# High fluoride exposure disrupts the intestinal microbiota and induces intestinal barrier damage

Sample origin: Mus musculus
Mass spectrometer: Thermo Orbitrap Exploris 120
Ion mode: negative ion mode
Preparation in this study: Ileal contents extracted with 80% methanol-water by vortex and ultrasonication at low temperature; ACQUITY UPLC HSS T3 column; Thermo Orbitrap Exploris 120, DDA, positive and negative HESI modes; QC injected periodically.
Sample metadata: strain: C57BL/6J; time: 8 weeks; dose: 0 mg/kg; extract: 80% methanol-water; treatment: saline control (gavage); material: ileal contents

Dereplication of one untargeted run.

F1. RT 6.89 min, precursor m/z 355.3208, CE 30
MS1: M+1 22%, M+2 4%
- 116.071 4
- 117.075 1
- 309.315 12 [C21H41O- loss of CH2O2]
- 309.361 1
- 311.316 1
- 355.320 100 [precursor]
Annotation: The ion is C22H43O3-. Likely class: Fatty Acyls. Estimated probability 1.00.

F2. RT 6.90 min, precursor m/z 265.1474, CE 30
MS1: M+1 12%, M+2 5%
- 96.960 10 [HO4S-]
- 116.928 2
- 265.147 100 [precursor]
Annotation: Dodecyl sulfate, CCCCCCCCCCCCOS(=O)(=O)O or a close isomer (C12H26O4S, [M-H]-). Likely class: Organic sulfuric acids and derivatives. Estimated probability 0.91.
Structure candidates for C12H26O4S [M-H]-, most likely first: 0.91 Dodecyl sulfate, CCCCCCCCCCCCOS(=O)(=O)O; 0.09 other

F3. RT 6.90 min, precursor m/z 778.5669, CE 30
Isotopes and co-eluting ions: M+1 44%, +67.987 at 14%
- 89.024 47 [C3H5O3-]
- 101.024 34 [C4H5O3-]
- 113.024 18 [C5H5O3-]
- 119.035 38 [C4H7O4-]
- 131.035 3
- 143.035 4 [C6H7O4-]
- 149.045 4
- 161.045 5 [C6H9O5-]
- 179.056 11 [C6H11O6-]
- 225.222 4 [C15H29O-]
- 255.232 31 [C16H31O2-]
- 271.227 9 [C16H31O3-]
- 296.260 2
- 326.269 100 [C19H36NO3-]
- 327.272 4
- 552.500 4
- 570.509 19 [C34H68NO5-]
- 732.562 16 [C40H78NO10- loss of CH2O2]
Annotation: The ion is C41H80NO12-. Estimated probability 0.98.
